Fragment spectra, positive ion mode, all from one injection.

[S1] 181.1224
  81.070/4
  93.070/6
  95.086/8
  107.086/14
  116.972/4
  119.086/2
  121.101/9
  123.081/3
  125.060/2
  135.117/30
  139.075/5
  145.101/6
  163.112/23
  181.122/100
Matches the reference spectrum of Dihydroactinidiolide. Formula C11H16O2, ion [M+H]+, structure CC1(C)CCCC2(C)OC(=O)C=C12. Retention time: 7.1 min.
Fragment ions: m/z 181.122 C11H17O2+ precursor | m/z 163.112 C11H15O+ (H2O lost) | m/z 145.101 C11H13+ (2 H2O lost) | m/z 139.075 C8H11O2+ (C3H6 lost) | m/z 135.117 C10H15+ (CH2O2 lost) | m/z 125.060 C7H9O2+ (C4H8 lost) | m/z 123.081 C8H11O+ (C3H6O lost) | m/z 121.101 C9H13+ (C2H4O2 lost) | m/z 119.086 C9H11+ (C2H6O2 lost) | m/z 107.086 C8H11+ (C3H6O2 lost) | m/z 95.086 C7H11+ (C4H6O2 lost) | m/z 93.070 C7H9+ (C4H8O2 lost) | m/z 81.070 C6H9+ (C5H8O2 lost)

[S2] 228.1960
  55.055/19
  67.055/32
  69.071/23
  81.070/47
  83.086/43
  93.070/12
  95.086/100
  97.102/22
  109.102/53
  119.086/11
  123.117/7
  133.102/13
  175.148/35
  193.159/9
Composition C13H26NO2+; not identified further. Retention time: 7.5 min.
Fragment ions: m/z 193.159 C13H21O+ (H2O + NH3 lost) | m/z 175.148 C13H19+ (2 H2O + NH3 lost) | m/z 133.102 C10H13+ (C3H13NO2 lost) | m/z 123.117 C9H15+ (C4H11NO2 lost) | m/z 119.086 C9H11+ (C4H15NO2 lost) | m/z 109.102 C8H13+ (C5H13NO2 lost) | m/z 97.102 C7H13+ (C6H13NO2 lost) | m/z 95.086 C7H11+ (C6H15NO2 lost) | m/z 93.070 C7H9+ (C6H17NO2 lost) | m/z 83.086 C6H11+ (C7H15NO2 lost) | m/z 81.070 C6H9+ (C7H17NO2 lost) | m/z 69.071 C5H9+ (C8H17NO2 lost) | m/z 67.055 C5H7+ (C8H19NO2 lost) | m/z 55.055 C4H7+ (C9H19NO2 lost)

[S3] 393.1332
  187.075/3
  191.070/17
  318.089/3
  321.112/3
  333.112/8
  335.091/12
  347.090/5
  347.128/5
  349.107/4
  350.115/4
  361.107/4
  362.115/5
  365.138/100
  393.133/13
Level 2: Tephrosin | C23H22O7 | [M+H-H2O]+ | COc1cc2c(cc1OC)C1(O)C(=O)c3ccc4c(c3OC1CO2)C=CC(C)(C)O4 The spectrum does not separate it from Sarcolobine (COc1cc2c(cc1OC)C1(O)C(=O)c3ccc4c(c3OC1CO2)C1C(O4)C1(C)C). Retention time: 9.1 min.
Fragment ions: m/z 393.133 C23H21O6+ precursor | m/z 365.138 C22H21O5+ (CO lost) | m/z 361.107 C22H17O5+ (CH4O lost) | m/z 349.107 C21H17O5+ (C2H4O lost) | m/z 347.128 C22H19O4+ (CH2O2 lost) | m/z 335.091 C20H15O5+ (C3H6O lost) | m/z 333.112 C21H17O4+ (C2H4O2 lost) | m/z 191.070 C11H11O3+ | m/z 187.075 C12H11O2+

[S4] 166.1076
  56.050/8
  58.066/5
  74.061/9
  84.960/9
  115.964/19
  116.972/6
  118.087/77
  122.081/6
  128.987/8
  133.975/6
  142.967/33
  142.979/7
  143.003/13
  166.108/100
Composition C6H16NO4+; not identified further. Retention time: 8.5 min.
Structure candidates for C6H15NO4 [M+H]+, most likely first: 2-hydroxy-N,N-bis(2-hydroxyethyl)ethanamine oxide, [O-][N+](CCO)(CCO)CCO 0.48 | other 0.52
Fragment ions: m/z 166.108 C6H16NO4+ precursor | m/z 122.081 C4H12NO3+ (C2H4O lost) | m/z 118.087 C5H12NO2+ (CH4O2 lost) | m/z 74.061 C3H8NO+ (C3H8O3 lost) | m/z 58.066 C3H8N+ (C3H8O4 lost) | m/z 56.050 C3H6N+ (C3H10O4 lost)

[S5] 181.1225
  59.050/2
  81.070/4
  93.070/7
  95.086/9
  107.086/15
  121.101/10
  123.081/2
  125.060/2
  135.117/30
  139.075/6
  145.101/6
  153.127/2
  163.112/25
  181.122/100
Neutral formula C11H16O2 ([M+H]+); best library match Dihydroactinidiolide, SMILES O=C1C=C2C(C)(C)CCCC2(C)O1. Retention time: 7.0 min.
Fragment ions: m/z 181.122 C11H17O2+ precursor | m/z 163.112 C11H15O+ (H2O lost) | m/z 153.127 C10H17O+ (CO lost) | m/z 145.101 C11H13+ (2 H2O lost) | m/z 139.075 C8H11O2+ (C3H6 lost) | m/z 135.117 C10H15+ (CH2O2 lost) | m/z 125.060 C7H9O2+ (C4H8 lost) | m/z 123.081 C8H11O+ (C3H6O lost) | m/z 121.101 C9H13+ (C2H4O2 lost) | m/z 107.086 C8H11+ (C3H6O2 lost) | m/z 95.086 C7H11+ (C4H6O2 lost) | m/z 93.070 C7H9+ (C4H8O2 lost) | m/z 81.070 C6H9+ (C5H8O2 lost) | m/z 59.050 C3H7O+ (C8H10O lost)

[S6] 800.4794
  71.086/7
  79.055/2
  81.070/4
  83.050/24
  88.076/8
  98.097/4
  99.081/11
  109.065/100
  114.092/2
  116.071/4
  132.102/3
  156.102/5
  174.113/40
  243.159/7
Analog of Turimycin H-5 (COC1C(O)CC(=O)OC(C)CC=CC=CC(O)C(C)CC(CC=O)C1OC1OC(C)C(OC2CC(C)(O)C(OC(=O)CC(C)C)C(C)O2)C(N(C)C)C1O); mass difference +14.0157, +CH2. Ion C41H70NO14+, neutral C41H69NO14. Suggests one more CH2 (methylated form or homolog). Retention time: 6.9 min.
Fragment ions: m/z 243.159 C13H23O4+ | m/z 174.113 C8H16NO3+ | m/z 156.102 C8H14NO2+ | m/z 132.102 C6H14NO2+ | m/z 116.071 C5H10NO2+ | m/z 114.092 C6H12NO+ | m/z 109.065 C7H9O+ | m/z 99.081 C6H11O+ | m/z 98.097 C6H12N+ | m/z 88.076 C4H10NO+ | m/z 83.050 C5H7O+ | m/z 81.070 C6H9+ | m/z 79.055 C6H7+ | m/z 71.086 C5H11+

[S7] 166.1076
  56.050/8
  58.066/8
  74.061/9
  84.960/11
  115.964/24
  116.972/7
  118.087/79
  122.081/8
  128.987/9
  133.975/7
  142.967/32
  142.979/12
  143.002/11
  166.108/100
Composition C6H16NO4+; not identified further. Retention time: 8.8 min.
Structure candidates for C6H15NO4 [M+H]+, most likely first: 2-hydroxy-N,N-bis(2-hydroxyethyl)ethanamine oxide, [O-][N+](CCO)(CCO)CCO 0.48 | other 0.52
Fragment ions: m/z 166.108 C6H16NO4+ precursor | m/z 122.081 C4H12NO3+ (C2H4O lost) | m/z 118.087 C5H12NO2+ (CH4O2 lost) | m/z 74.061 C3H8NO+ (C3H8O3 lost) | m/z 58.066 C3H8N+ (C3H8O4 lost) | m/z 56.050 C3H6N+ (C3H10O4 lost)

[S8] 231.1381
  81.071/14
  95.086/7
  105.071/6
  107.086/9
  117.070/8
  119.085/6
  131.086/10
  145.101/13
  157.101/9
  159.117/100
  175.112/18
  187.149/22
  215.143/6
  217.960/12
Composition C15H19O2+; not identified further. Retention time: 7.9 min.
Structure candidates, most likely first: Dehydrocostus lactone, C=C1C(=O)OC2C1CCC(=C)C1CCC(=C)C12 as [M+H]+ 0.30 | Arborescin, CC1=CCC23OC2(C)CCC2C(C)C(=O)OC2C13 as [M+H-H2O]+ 0.07 | other 0.63
Fragment ions: m/z 187.149 C14H19+ (CO2 lost) | m/z 175.112 C12H15O+ (C3H4O lost) | m/z 159.117 C12H15+ (C3H4O2 lost) | m/z 157.101 C12H13+ (C3H6O2 lost) | m/z 145.101 C11H13+ (C4H6O2 lost) | m/z 131.086 C10H11+ (C5H8O2 lost) | m/z 119.085 C9H11+ (C6H8O2 lost) | m/z 117.070 C9H9+ (C6H10O2 lost) | m/z 107.086 C8H11+ (C7H8O2 lost) | m/z 105.071 C8H9+ (C7H10O2 lost) | m/z 95.086 C7H11+ (C8H8O2 lost) | m/z 81.071 C6H9+ (C9H10O2 lost)

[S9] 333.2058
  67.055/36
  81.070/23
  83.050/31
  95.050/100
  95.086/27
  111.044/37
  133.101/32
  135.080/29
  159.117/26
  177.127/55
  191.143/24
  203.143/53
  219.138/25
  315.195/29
Composition C20H29O4+; not identified further. Retention time: 9.2 min.
Structure candidates, most likely first: C=CC1(C)CC(=O)C2(O)C(C)(O1)C(O)C=C1C(C)(C)CCC(O)C12C as [M+H-H2O]+ 0.30 | Desacetylcolforsin, C=CC1(C)CC(=O)C2(O)C(C)(O1)C(O)C(O)C1C(C)(C)CCC(O)C12C as [M+H-2H2O]+ 0.07 | other 0.63
Fragment ions: m/z 315.195 C20H27O3+ (H2O lost) | m/z 219.138 C14H19O2+ (C6H10O2 lost) | m/z 203.143 C14H19O+ (C6H10O3 lost) | m/z 191.143 C13H19O+ (C7H10O3 lost) | m/z 177.127 C12H17O+ (C8H12O3 lost) | m/z 159.117 C12H15+ (C8H14O4 lost) | m/z 135.080 C9H11O+ (C11H18O3 lost) | m/z 133.101 C10H13+ | m/z 111.044 C6H7O2+ | m/z 95.086 C7H11+ | m/z 95.050 C6H7O+ | m/z 83.050 C5H7O+ | m/z 81.070 C6H9+ | m/z 67.055 C5H7+

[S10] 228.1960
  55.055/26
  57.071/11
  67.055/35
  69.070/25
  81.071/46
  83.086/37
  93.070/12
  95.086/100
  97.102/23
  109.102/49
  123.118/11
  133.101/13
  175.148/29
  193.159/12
Composition C13H26NO2+; not identified further. Retention time: 7.4 min.
Fragment ions: m/z 193.159 C13H21O+ (H2O + NH3 lost) | m/z 175.148 C13H19+ (2 H2O + NH3 lost) | m/z 133.101 C10H13+ (C3H13NO2 lost) | m/z 123.118 C9H15+ (C4H11NO2 lost) | m/z 109.102 C8H13+ (C5H13NO2 lost) | m/z 97.102 C7H13+ (C6H13NO2 lost) | m/z 95.086 C7H11+ (C6H15NO2 lost) | m/z 93.070 C7H9+ (C6H17NO2 lost) | m/z 83.086 C6H11+ (C7H15NO2 lost) | m/z 81.071 C6H9+ (C7H17NO2 lost) | m/z 69.070 C5H9+ (C8H17NO2 lost) | m/z 67.055 C5H7+ (C8H19NO2 lost) | m/z 57.071 C4H9+ (C9H17NO2 lost) | m/z 55.055 C4H7+ (C9H19NO2 lost)

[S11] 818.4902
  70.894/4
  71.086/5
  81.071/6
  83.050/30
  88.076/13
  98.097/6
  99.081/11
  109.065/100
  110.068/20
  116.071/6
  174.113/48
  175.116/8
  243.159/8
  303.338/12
Composition C41H72NO15+; not identified further. Retention time: 6.9 min.
Fragment ions: m/z 243.159 C13H23O4+ | m/z 174.113 C8H16NO3+ | m/z 116.071 C5H10NO2+ | m/z 109.065 C7H9O+ | m/z 99.081 C6H11O+ | m/z 98.097 C6H12N+ | m/z 88.076 C4H10NO+ | m/z 83.050 C5H7O+ | m/z 81.071 C6H9+ | m/z 71.086 C5H11+

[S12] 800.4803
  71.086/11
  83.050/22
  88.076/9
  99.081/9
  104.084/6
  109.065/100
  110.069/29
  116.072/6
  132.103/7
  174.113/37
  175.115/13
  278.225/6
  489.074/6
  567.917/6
Ion C41H70NO14+, likely [M+H]+ of C41H69NO14; structure open. Class: Fatty Acyls. Retention time: 7.0 min.
Structure candidates for C41H69NO14 [M+H]+, most likely first: Leucomycin A13, CCCCCC(=O)OC1C(C)OC(OC2C(C)OC(OC3C(CC=O)CC(C)C(O)C=CC=CCC(C)OC(=O)CC(O)C3OC)C(O)C2N(C)C)CC1(C)O 0.30 | COC1C(O)CC(=O)OC(C)CC=CC=CC(O)C(C)CC(CC=O)C1OC1OC(C)C(OC2CC(C)(O)C(OC(=O)CCC(C)C)C(C)O2)C(N(C)C)C1O 0.14 | CCC1CC=CC=CC(O)C(C)CC(CC=O)C(OC2OC(C)C(OC3CC(C)(O)C(OC(=O)CC(C)C)C(C)O3)C(N(C)C)C2O)C(OC)C(O)CC(=O)O1 0.05 | other 0.51
Fragment ions: m/z 174.113 C8H16NO3+ | m/z 132.103 C6H14NO2+ | m/z 109.065 C7H9O+ | m/z 99.081 C6H11O+ | m/z 88.076 C4H10NO+ | m/z 83.050 C5H7O+ | m/z 71.086 C5H11+

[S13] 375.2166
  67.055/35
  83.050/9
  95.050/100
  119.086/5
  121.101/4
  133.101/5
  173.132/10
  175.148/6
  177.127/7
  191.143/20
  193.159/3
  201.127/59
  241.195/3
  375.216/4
Composition C22H31O5+; not identified further. Class: Prenol lipids. Retention time: 9.2 min.
Fragment ions: m/z 375.216 C22H31O5+ precursor | m/z 201.127 C14H17O+ (C8H14O4 lost) | m/z 191.143 C13H19O+ (C9H12O4 lost) | m/z 177.127 C12H17O+ (C10H14O4 lost) | m/z 175.148 C13H19+ | m/z 173.132 C13H17+ | m/z 133.101 C10H13+ | m/z 119.086 C9H11+ | m/z 95.050 C6H7O+ | m/z 83.050 C5H7O+ | m/z 67.055 C5H7+

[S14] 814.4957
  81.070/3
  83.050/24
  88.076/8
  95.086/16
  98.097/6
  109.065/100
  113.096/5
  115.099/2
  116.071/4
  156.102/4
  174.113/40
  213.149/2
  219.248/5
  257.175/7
Level 3: related to the [M+H]+ ion of Turimycin H-5, COC1C(O)CC(=O)OC(C)CC=CC=CC(O)C(C)CC(CC=O)C1OC1OC(C)C(OC2CC(C)(O)C(OC(=O)CC(C)C)C(C)O2)C(N(C)C)C1O, with +C2H4 (+28.0313 Da). So [M+H]+ of C42H71NO14. Treat the relationship as a lead only. Retention time: 7.2 min.
Fragment ions: m/z 257.175 C14H25O4+ | m/z 213.149 C12H21O3+ | m/z 174.113 C8H16NO3+ | m/z 156.102 C8H14NO2+ | m/z 116.071 C5H10NO2+ | m/z 113.096 C7H13O+ | m/z 109.065 C7H9O+ | m/z 98.097 C6H12N+ | m/z 88.076 C4H10NO+ | m/z 83.050 C5H7O+ | m/z 81.070 C6H9+

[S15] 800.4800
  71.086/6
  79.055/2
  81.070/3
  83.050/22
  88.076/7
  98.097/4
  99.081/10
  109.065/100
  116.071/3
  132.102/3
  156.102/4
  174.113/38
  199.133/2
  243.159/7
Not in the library, but it fragments like Turimycin H-5 (COC1C(O)CC(=O)OC(C)CC=CC=CC(O)C(C)CC(CC=O)C1OC1OC(C)C(OC2CC(C)(O)C(OC(=O)CC(C)C)C(C)O2)C(N(C)C)C1O) offset by +14.0157 = +CH2. Ion C41H70NO14+, neutral C41H69NO14. Suggests one more CH2 (methylated form or homolog). Retention time: 7.0 min.
Fragment ions: m/z 243.159 C13H23O4+ | m/z 199.133 C11H19O3+ | m/z 174.113 C8H16NO3+ | m/z 156.102 C8H14NO2+ | m/z 132.102 C6H14NO2+ | m/z 116.071 C5H10NO2+ | m/z 109.065 C7H9O+ | m/z 99.081 C6H11O+ | m/z 98.097 C6H12N+ | m/z 88.076 C4H10NO+ | m/z 83.050 C5H7O+ | m/z 81.070 C6H9+ | m/z 79.055 C6H7+ | m/z 71.086 C5H11+

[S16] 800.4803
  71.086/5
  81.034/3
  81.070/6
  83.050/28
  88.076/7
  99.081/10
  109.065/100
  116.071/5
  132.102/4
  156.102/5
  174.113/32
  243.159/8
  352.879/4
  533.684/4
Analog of Turimycin H-5 (COC1C(O)CC(=O)OC(C)CC=CC=CC(O)C(C)CC(CC=O)C1OC1OC(C)C(OC2CC(C)(O)C(OC(=O)CC(C)C)C(C)O2)C(N(C)C)C1O); mass difference +14.0157, +CH2. That gives C41H69NO14 ([M+H]+). Reads as one more CH2 (methylated form or homolog). The link is tentative. Retention time: 7.1 min.
Fragment ions: m/z 243.159 C13H23O4+ | m/z 174.113 C8H16NO3+ | m/z 156.102 C8H14NO2+ | m/z 132.102 C6H14NO2+ | m/z 116.071 C5H10NO2+ | m/z 109.065 C7H9O+ | m/z 99.081 C6H11O+ | m/z 88.076 C4H10NO+ | m/z 83.050 C5H7O+ | m/z 81.070 C6H9+ | m/z 81.034 C5H5O+ | m/z 71.086 C5H11+

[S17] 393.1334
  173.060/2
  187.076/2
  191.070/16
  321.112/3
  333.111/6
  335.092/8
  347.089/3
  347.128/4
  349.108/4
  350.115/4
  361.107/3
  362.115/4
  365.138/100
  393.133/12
C23H22O7, seen as [M+H-H2O]+. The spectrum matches Tephrosin, COc1cc2c(cc1OC)C1(O)C(=O)c3ccc4c(c3OC1CO2)C=CC(C)(C)O4 (MSI level 2). Could also be [IIN-based: Match] (C=C(C)C1Cc2c(ccc3c2OC2COc4cc(OC)c(OC)cc4C2(O)C3=O)O1). Retention time: 9.1 min.
Fragment ions: m/z 393.133 C23H21O6+ precursor | m/z 365.138 C22H21O5+ (CO lost) | m/z 361.107 C22H17O5+ (CH4O lost) | m/z 349.108 C21H17O5+ (C2H4O lost) | m/z 347.128 C22H19O4+ (CH2O2 lost) | m/z 335.092 C20H15O5+ (C3H6O lost) | m/z 321.112 C20H17O4+ (C3H4O2 lost) | m/z 191.070 C11H11O3+ | m/z 187.076 C12H11O2+ | m/z 173.060 C11H9O2+

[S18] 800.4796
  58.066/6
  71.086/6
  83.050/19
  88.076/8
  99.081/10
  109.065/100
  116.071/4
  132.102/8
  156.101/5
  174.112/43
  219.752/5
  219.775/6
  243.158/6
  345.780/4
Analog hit: Turimycin H-5 | COC1C(O)CC(=O)OC(C)CC=CC=CC(O)C(C)CC(CC=O)C1OC1OC(C)C(OC2CC(C)(O)C(OC(=O)CC(C)C)C(C)O2)C(N(C)C)C1O | [M+H]+ | delta +14.0157 | +CH2. Ion C41H70NO14+, neutral C41H69NO14. Suggests one more CH2 (methylated form or homolog). Retention time: 7.2 min.
Fragment ions: m/z 174.112 C8H16NO3+ | m/z 132.102 C6H14NO2+ | m/z 116.071 C5H10NO2+ | m/z 109.065 C7H9O+ | m/z 99.081 C6H11O+ | m/z 88.076 C4H10NO+ | m/z 83.050 C5H7O+ | m/z 71.086 C5H11+ | m/z 58.066 C3H8N+

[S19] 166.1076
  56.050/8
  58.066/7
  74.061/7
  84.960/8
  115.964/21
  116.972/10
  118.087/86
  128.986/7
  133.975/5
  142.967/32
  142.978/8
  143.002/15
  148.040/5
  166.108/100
Composition C6H16NO4+; not identified further. Retention time: 8.3 min.
Structure candidates for C6H15NO4 [M+H]+, most likely first: 2-hydroxy-N,N-bis(2-hydroxyethyl)ethanamine oxide, [O-][N+](CCO)(CCO)CCO 0.48 | other 0.52
Fragment ions: m/z 166.108 C6H16NO4+ precursor | m/z 118.087 C5H12NO2+ (CH4O2 lost) | m/z 74.061 C3H8NO+ (C3H8O3 lost) | m/z 58.066 C3H8N+ (C3H8O4 lost) | m/z 56.050 C3H6N+ (C3H10O4 lost)

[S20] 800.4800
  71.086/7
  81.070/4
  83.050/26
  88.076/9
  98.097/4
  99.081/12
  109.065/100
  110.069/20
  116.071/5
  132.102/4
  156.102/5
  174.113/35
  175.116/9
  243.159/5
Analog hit: Turimycin H-5 | COC1C(O)CC(=O)OC(C)CC=CC=CC(O)C(C)CC(CC=O)C1OC1OC(C)C(OC2CC(C)(O)C(OC(=O)CC(C)C)C(C)O2)C(N(C)C)C1O | [M+H]+ | delta +14.0157 | +CH2. So [M+H]+ of C41H69NO14. Most simply one more CH2 (methylated form or homolog), position undetermined. The link is tentative. Retention time: 7.0 min.
Fragment ions: m/z 243.159 C13H23O4+ | m/z 174.113 C8H16NO3+ | m/z 156.102 C8H14NO2+ | m/z 132.102 C6H14NO2+ | m/z 116.071 C5H10NO2+ | m/z 109.065 C7H9O+ | m/z 99.081 C6H11O+ | m/z 98.097 C6H12N+ | m/z 88.076 C4H10NO+ | m/z 83.050 C5H7O+ | m/z 81.070 C6H9+ | m/z 71.086 C5H11+

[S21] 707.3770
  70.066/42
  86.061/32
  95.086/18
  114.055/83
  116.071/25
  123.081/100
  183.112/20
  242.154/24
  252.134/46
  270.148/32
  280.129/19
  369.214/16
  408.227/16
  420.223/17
Ion C37H51N6O8+, likely [M+H]+ of C37H50N6O8; structure open. Retention time: 9.5 min.
Structure candidates for C37H50N6O8 [M+H]+, most likely first: CCCC=CC=CC(=O)NC(Cc1ccccc1)C(=O)NC1COC(=O)C2CCCN2C(=O)C(C)NC(=O)C(C)N(C)C(=O)C2CCCN2C1=O (in silico) 0.19 | other 0.81
Fragment ions: m/z 420.223 C17H32N4O8+• | m/z 369.214 C17H29N4O5+ | m/z 280.129 C13H18N3O4+ | m/z 252.134 C12H18N3O3+ | m/z 242.154 C16H20NO+ | m/z 183.112 C9H15N2O2+ | m/z 123.081 C8H11O+ | m/z 116.071 C5H10NO2+ | m/z 114.055 C5H8NO2+ | m/z 95.086 C7H11+ | m/z 86.061 C4H8NO+ | m/z 70.066 C4H8N+

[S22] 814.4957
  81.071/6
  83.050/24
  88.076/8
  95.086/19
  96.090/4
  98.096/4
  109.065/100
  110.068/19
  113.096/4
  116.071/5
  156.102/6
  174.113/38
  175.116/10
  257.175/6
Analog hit: Turimycin H-5 | COC1C(O)CC(=O)OC(C)CC=CC=CC(O)C(C)CC(CC=O)C1OC1OC(C)C(OC2CC(C)(O)C(OC(=O)CC(C)C)C(C)O2)C(N(C)C)C1O | [M+H]+ | delta +28.0313 | +C2H4. Likely C42H71NO14, observed as [M+H]+. Treat the relationship as a lead only. Retention time: 7.2 min.
Fragment ions: m/z 257.175 C14H25O4+ | m/z 174.113 C8H16NO3+ | m/z 156.102 C8H14NO2+ | m/z 116.071 C5H10NO2+ | m/z 113.096 C7H13O+ | m/z 109.065 C7H9O+ | m/z 98.096 C6H12N+ | m/z 88.076 C4H10NO+ | m/z 83.050 C5H7O+ | m/z 81.071 C6H9+

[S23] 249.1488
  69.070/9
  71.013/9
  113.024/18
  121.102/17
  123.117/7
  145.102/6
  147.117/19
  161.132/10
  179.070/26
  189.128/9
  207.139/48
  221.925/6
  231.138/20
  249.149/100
Composition C15H21O3+; not identified further. Retention time: 8.2 min.
Fragment ions: m/z 249.149 C15H21O3+ precursor | m/z 231.138 C15H19O2+ (H2O lost) | m/z 207.139 C13H19O2+ (C2H2O lost) | m/z 189.128 C13H17O+ (C2H4O2 lost) | m/z 179.070 C10H11O3+ (C5H10 lost) | m/z 161.132 C12H17+ (C3H4O3 lost) | m/z 147.117 C11H15+ (C4H6O3 lost) | m/z 145.102 C11H13+ (C4H8O3 lost) | m/z 123.117 C9H15+ (C6H6O3 lost) | m/z 121.102 C9H13+ (C6H8O3 lost) | m/z 113.024 C5H5O3+ (C10H16 lost) | m/z 71.013 C3H3O2+ (C12H18O lost) | m/z 69.070 C5H9+ (C10H12O3 lost)

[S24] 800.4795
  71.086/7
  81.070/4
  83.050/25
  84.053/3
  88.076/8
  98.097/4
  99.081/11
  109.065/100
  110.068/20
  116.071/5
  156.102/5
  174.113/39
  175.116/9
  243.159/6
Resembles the [M+H]+ spectrum of Turimycin H-5 (COC1C(O)CC(=O)OC(C)CC=CC=CC(O)C(C)CC(CC=O)C1OC1OC(C)C(OC2CC(C)(O)C(OC(=O)CC(C)C)C(C)O2)C(N(C)C)C1O, m/z 786.4634); the precursor differs by +CH2. Likely C41H69NO14, observed as [M+H]+. Probably one more CH2 (methylated form or homolog); the site is not known. Treat the relationship as a lead only. Retention time: 6.9 min.
Fragment ions: m/z 243.159 C13H23O4+ | m/z 174.113 C8H16NO3+ | m/z 156.102 C8H14NO2+ | m/z 116.071 C5H10NO2+ | m/z 109.065 C7H9O+ | m/z 99.081 C6H11O+ | m/z 98.097 C6H12N+ | m/z 88.076 C4H10NO+ | m/z 83.050 C5H7O+ | m/z 81.070 C6H9+ | m/z 71.086 C5H11+

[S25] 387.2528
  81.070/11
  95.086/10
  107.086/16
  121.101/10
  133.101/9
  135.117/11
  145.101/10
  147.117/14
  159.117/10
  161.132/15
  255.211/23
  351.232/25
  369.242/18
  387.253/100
Level 2: Bufalin | C24H34O4 | [M+H]+ | CC12CCC(O)CC1CCC1C2CCC2(C)C(c3ccc(=O)oc3)CCC12O. Retention time: 8.0 min.
Fragment ions: m/z 387.253 C24H35O4+ precursor | m/z 351.232 C24H31O2+ (2 H2O lost) | m/z 255.211 C19H27+ (C5H8O4 lost) | m/z 161.132 C12H17+ | m/z 159.117 C12H15+ | m/z 147.117 C11H15+ | m/z 145.101 C11H13+ | m/z 135.117 C10H15+ | m/z 133.101 C10H13+ | m/z 121.101 C9H13+ | m/z 107.086 C8H11+ | m/z 95.086 C7H11+ | m/z 81.070 C6H9+

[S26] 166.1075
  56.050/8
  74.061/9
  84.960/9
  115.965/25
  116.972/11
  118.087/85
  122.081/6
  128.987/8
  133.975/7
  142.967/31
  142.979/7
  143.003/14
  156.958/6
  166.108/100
Composition C6H16NO4+; not identified further. Retention time: 8.9 min.
Structure candidates for C6H15NO4 [M+H]+, most likely first: 2-hydroxy-N,N-bis(2-hydroxyethyl)ethanamine oxide, [O-][N+](CCO)(CCO)CCO 0.48 | other 0.52
Fragment ions: m/z 166.108 C6H16NO4+ precursor | m/z 122.081 C4H12NO3+ (C2H4O lost) | m/z 118.087 C5H12NO2+ (CH4O2 lost) | m/z 74.061 C3H8NO+ (C3H8O3 lost) | m/z 56.050 C3H6N+ (C3H10O4 lost)

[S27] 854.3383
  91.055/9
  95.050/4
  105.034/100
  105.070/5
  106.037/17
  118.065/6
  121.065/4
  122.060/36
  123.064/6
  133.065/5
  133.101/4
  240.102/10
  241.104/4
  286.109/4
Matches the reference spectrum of Paclitaxel. Formula C47H51NO14, ion [M+H]+, structure CC(=O)OC1C(=O)C2(C)C(O)CC3OCC3(OC(C)=O)C2C(OC(=O)c2ccccc2)C2(O)CC(OC(=O)C(O)C(N=C(O)c3ccccc3)c3ccccc3)C(C)=C1C2(C)C. The spectrum does not separate it from Taxol (CC(=O)OC1=C2C(C)C(OC(=O)C(O)C(NC(=O)c3ccccc3)c3ccccc3)CC(O)(C(OC(=O)c3ccccc3)C3C4(OC(C)=O)COC4CC(O)C3(C)C1=O)C2(C)C). Retention time: 9.4 min.
Fragment ions: m/z 286.109 C16H16NO4+ | m/z 240.102 C15H14NO2+ | m/z 133.101 C10H13+ | m/z 133.065 C9H9O+ | m/z 122.060 C7H8NO+ | m/z 121.065 C8H9O+ | m/z 118.065 C8H8N+ | m/z 105.070 C8H9+ | m/z 105.034 C7H5O+ | m/z 95.050 C6H7O+ | m/z 91.055 C7H7+

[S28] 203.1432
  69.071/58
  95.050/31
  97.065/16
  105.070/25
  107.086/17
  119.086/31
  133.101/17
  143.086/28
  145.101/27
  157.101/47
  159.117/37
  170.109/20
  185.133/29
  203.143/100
Composition C14H19O+; not identified further. Retention time: 9.6 min.
Fragment ions: m/z 203.143 C14H19O+ precursor | m/z 185.133 C14H17+ (H2O lost) | m/z 170.109 C13H14+• | m/z 159.117 C12H15+ (C2H4O lost) | m/z 157.101 C12H13+ (C2H6O lost) | m/z 145.101 C11H13+ (C3H6O lost) | m/z 143.086 C11H11+ (C3H8O lost) | m/z 133.101 C10H13+ (C4H6O lost) | m/z 119.086 C9H11+ (C5H8O lost) | m/z 107.086 C8H11+ (C6H8O lost) | m/z 105.070 C8H9+ (C6H10O lost) | m/z 97.065 C6H9O+ (C8H10 lost) | m/z 95.050 C6H7O+ (C8H12 lost) | m/z 69.071 C5H9+ (C9H10O lost)

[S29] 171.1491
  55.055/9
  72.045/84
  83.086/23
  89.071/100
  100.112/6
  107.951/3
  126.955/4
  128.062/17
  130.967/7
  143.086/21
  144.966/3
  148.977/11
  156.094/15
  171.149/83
Ion C9H19N2O+, likely [M+H]+ of C9H18N2O; structure open. Retention time: 9.4 min.
Structure candidates for C9H18N2O [M+H]+, most likely first: 3-Cyclohexyl-1,1-dimethylurea, CN(C)C(=O)NC1CCCCC1 0.31 | other 0.69
Fragment ions: m/z 171.149 C9H19N2O+ precursor | m/z 100.112 C6H14N+ (C3H5NO lost) | m/z 89.071 C3H9N2O+ (C6H10 lost) | m/z 83.086 C6H11+ (C3H8N2O lost) | m/z 72.045 C3H6NO+ (C6H13N lost) | m/z 55.055 C4H7+ (C5H12N2O lost)

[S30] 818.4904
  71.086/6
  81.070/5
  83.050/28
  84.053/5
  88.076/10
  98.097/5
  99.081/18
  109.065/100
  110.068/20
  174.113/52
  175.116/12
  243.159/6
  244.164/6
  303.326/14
Ion C41H72NO15+, likely [M+H]+ of C41H71NO15; structure open. Retention time: 6.8 min.
Fragment ions: m/z 243.159 C13H23O4+ | m/z 174.113 C8H16NO3+ | m/z 109.065 C7H9O+ | m/z 99.081 C6H11O+ | m/z 98.097 C6H12N+ | m/z 88.076 C4H10NO+ | m/z 83.050 C5H7O+ | m/z 81.070 C6H9+ | m/z 71.086 C5H11+

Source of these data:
Instrument: Q Exactive HF
Preparation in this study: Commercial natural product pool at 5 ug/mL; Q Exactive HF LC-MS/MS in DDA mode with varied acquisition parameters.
This injection: method: DDA, monoisotopic selection off; material: commercial natural products pool; dose: 5 ug/mL
Dataset: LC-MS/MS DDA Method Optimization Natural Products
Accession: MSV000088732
